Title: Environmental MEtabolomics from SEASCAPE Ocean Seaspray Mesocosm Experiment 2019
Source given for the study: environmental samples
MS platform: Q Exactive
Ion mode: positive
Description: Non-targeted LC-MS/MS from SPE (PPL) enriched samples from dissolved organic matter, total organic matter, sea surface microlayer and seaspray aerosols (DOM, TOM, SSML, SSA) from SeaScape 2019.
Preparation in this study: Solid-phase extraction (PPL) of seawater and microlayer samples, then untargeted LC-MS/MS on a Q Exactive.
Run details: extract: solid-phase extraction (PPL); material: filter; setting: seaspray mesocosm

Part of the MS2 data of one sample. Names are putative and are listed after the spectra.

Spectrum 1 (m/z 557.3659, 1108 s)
149.0232 111 C8H5O3+
169.0477 30
217.0860 33
281.1723 868 C14H26NaO4+
282.1750 81
285.1673 999 C13H26NaO5+
286.1711 112
295.1879 815 C15H28NaO4+
296.1910 116
299.1828 937 C14H28NaO5+
300.1865 95
557.3663 525 C28H54NaO9+ precursor
Spectrum 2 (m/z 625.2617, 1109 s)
149.0233 101 C8H5O3+
167.0331 19 C8H7O4+
207.0646 16 C11H11O4+
217.0861 41 C13H13O3+
253.1073 44 C13H17O5+
275.0882 25 C13H16NaO5+
305.0995 51 C14H18NaO6+
306.1038 15
321.1696 105 C18H25O5+
322.1729 27
351.1798 50 C19H27O6+
373.1620 185 C19H26NaO6+
374.1666 43
509.1777 83 C26H30NaO9+
510.1802 33
539.1879 194 C27H32NaO10+ loss of C5H10O
540.1905 63
625.2613 999 C32H42NaO11+ precursor
Spectrum 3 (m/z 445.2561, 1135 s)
95.0852 35
107.0855 27
109.1013 43 C8H13+
167.1045 78 C8H16NaO2+
171.0056 68
185.1150 468 C8H18NaO3+
186.1176 27
189.0160 399 C8H6NaO4+
301.1415 341 C16H22NaO4+
302.1445 40
315.1217 37
333.1312 896 C16H22NaO6+
334.1343 95
427.3101 37
445.2550 999 C24H38NaO6+ precursor
Spectrum 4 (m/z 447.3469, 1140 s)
83.0853 608 C6H11+
95.0854 496 C7H11+
107.0854 207 C8H11+
109.1010 195 C8H13+
123.0804 646 C8H11O+
133.1013 264 C10H13+
137.0961 236 C9H13O+
141.0910 999 C8H13O2+
147.1170 224 C11H15+
151.1482 261 C11H19+
155.1068 211 C9H15O2+
161.1324 192 C12H17+
175.1482 649 C13H19+
193.1588 550 C13H21O+
199.1483 289 C15H19+
201.1639 721 C15H21+
219.1745 237 C15H23O+
447.3483 517 C28H47O4+ precursor
Spectrum 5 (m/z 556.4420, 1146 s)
57.0697 115 C4H9+
59.0490 999 C3H7O+
60.0523 36
71.0852 47 C5H11+
85.1011 39
87.0439 36
89.0596 691 C4H9O2+
101.0960 40
107.0701 63 C4H11O3+
115.1117 152 C7H15O+
117.0546 152 C5H9O3+
117.0910 232 C6H13O2+
133.0860 534 C6H13O3+
134.0898 35
149.0234 166 C8H5O3+
173.1538 209 C10H21O2+
177.1123 77 C8H17O4+
217.0872 39
Spectrum 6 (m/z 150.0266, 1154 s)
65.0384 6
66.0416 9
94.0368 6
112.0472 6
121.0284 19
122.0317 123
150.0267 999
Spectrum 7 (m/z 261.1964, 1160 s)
149.1074 90 C9H13N2+
162.0789 45
177.1024 999 C10H13N2O+ loss of C6H12
219.1171 32
261.1966 559 C16H25N2O+ precursor
Spectrum 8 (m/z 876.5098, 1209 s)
85.0647 242 C5H9O+
107.0852 252
119.0856 244
121.0647 275
133.1012 382 C10H13+
139.0755 346 C8H11O2+
145.1010 262
149.0957 370 C10H13O+
161.0962 419 C11H13O+
167.1068 305 C10H15O2+
177.0911 454 C11H13O2+
195.1021 999 C11H15O3+
209.1159 208
213.1119 778 C11H17O4+
257.1531 463 C17H21O2+
275.1635 288 C17H23O3+
293.1367 211
335.1484 214 C18H23O6+
Spectrum 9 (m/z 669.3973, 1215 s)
317.1711 41
389.2314 47 C23H33O5+
481.2907 136
513.3185 502 C29H46NaO6+
575.3718 36
593.3811 767 C35H54NaO6+ loss of C2H4O3
607.3979 43 C36H56NaO6+ loss of CH2O3
625.4069 999 C36H58NaO7+ loss of CO2
637.3724 183 C36H54NaO8+ loss of CH4O
669.3970 211 C37H58NaO9+ precursor
Spectrum 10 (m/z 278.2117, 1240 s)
151.0629 177 C8H9NO2+•
166.0865 940 C9H12NO2+
278.2119 999 C17H28NO2+ precursor
Spectrum 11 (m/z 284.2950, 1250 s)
57.0696 22 C4H9+
60.0442 38 C2H6NO+
71.0853 55 C5H11+
172.1696 479 C10H22NO+
284.2949 999 C18H38NO+ precursor
Spectrum 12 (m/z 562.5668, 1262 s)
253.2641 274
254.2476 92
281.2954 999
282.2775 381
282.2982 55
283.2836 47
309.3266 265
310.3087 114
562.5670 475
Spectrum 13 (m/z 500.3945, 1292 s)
57.0698 58 C4H9+
59.0490 132 C3H7O+
71.0854 227 C5H11+
85.1011 184 C6H13+
87.0439 172 C4H7O2+
89.0596 54
101.0961 39
103.0753 999 C5H11O2+
104.0786 35
105.0698 69 C8H9+
119.0702 42 C5H11O3+
121.0649 38
133.0649 136 C9H9O+
135.0805 61 C9H11O+
149.0600 62 C9H9O2+
149.0963 339 C10H13O+
163.1330 76 C8H19O3+
177.0912 221 C11H13O2+
Spectrum 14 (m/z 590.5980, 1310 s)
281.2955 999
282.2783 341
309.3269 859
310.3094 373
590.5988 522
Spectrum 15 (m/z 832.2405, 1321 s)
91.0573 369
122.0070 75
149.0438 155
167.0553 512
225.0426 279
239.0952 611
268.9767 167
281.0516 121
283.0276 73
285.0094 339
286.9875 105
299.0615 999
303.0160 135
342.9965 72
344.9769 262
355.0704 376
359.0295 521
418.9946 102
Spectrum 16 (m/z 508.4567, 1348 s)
51.0668 37
54.8917 31
57.0697 115 C4H9+
71.0853 227 C5H11+
83.0852 65 C6H11+
85.1009 213 C6H13+
87.8649 31
89.0594 999
97.1011 63 C7H13+
104.9737 41
107.0698 90 C4H11O3+
109.9976 36
133.0858 565
177.1119 85
178.8462 37
299.2530 37
357.7635 33
363.3618 34
Spectrum 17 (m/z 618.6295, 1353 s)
309.3265 999 C20H41N2+
310.3105 445 C20H40NO+
618.6298 298 C40H80N3O+ precursor
Spectrum 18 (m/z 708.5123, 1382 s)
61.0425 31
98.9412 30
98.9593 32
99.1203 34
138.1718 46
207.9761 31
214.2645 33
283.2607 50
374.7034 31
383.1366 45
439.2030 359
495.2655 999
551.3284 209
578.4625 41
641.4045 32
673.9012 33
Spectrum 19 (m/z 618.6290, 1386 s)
309.3266 999 C20H41N2+
310.3100 410 C20H40NO+
618.6296 244 C40H80N3O+ precursor

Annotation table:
1 (557.3659): Likely formula C28H54O9 ([M+Na]+, ion C28H54NaO9+).
2 (625.2617): Likely formula C32H42O11 ([M+Na]+, ion C32H42NaO11+).
3 (445.2561): Likely formula C24H38O6 ([M+Na]+, ion C24H38NaO6+).
4 (447.3469): Composition C28H47O4+; not identified further.
5 (556.4420): Likely formula C28H58O9 ([M+NH4]+, ion C28H62NO9+).
Chance of each structure for C28H58O9 [M+NH4]+: CCCCOCC(C)OCC(C)OCC(C)OCC(C)OCC(C)OCC(C)OCC(C)OCC(C)O (0.49); CCCCOC(C)COC(C)COC(C)COC(C)COC(C)COC(C)COC(C)COC(C)CO (0.08); not listed (0.43)
6 (150.0266): Unassigned.
7 (261.1964): Composition C16H25N2O+; not identified further.
8 (876.5098): Level 3: C47H70O14 | [M+NH4]+ | pectenotoxin 2 or isomer | C1CC2OC13CCCC(O3)C(C)C(=O)OC1CC(C3(O)OCCC(C)C3O)OC1C=CC(C)=CC(C)CC1(C)CCC(O1)C13CCC(C)(CC(O1)C1OC(C)(CC1=O)C2O)O3
9 (669.3973): Likely formula C37H58O9 ([M+Na]+, ion C37H58NaO9+).
10 (278.2117): [M+H]+ of C17H27NO2: 2-Ethylhexyl 4-(dimethylamino)benzoate, CCCCC(CC)COC(=O)c1ccc(N(C)C)cc1.
Chance of each structure for C17H27NO2 [M+H]+: 2-Ethylhexyl 4-(dimethylamino)benzoate, CCCCC(CC)COC(=O)c1ccc(N(C)C)cc1 (0.93); not listed (0.07)
11 (284.2950): Likely formula C18H37NO ([M+H]+, ion C18H38NO+).
12 (562.5668): No confident match or formula.
13 (500.3945): Composition C28H54NO6+; not identified further.
14 (590.5980): No annotation.
15 (832.2405): No confident match or formula.
16 (508.4567): Likely formula C28H58O6 ([M+NH4]+, ion C28H62NO6+).
Chance of each structure for C28H58O6 [M+NH4]+: 2-[2-[2-[2-(2-octadecoxyethoxy)ethoxy]ethoxy]ethoxy]ethanol, CCCCCCCCCCCCCCCCCCOCCOCCOCCOCCOCCO (0.49); not listed (0.51)
17 (618.6295): Composition C40H80N3O+; not identified further.
18 (708.5123): No annotation.
19 (618.6290): Composition C40H80N3O+; not identified further.
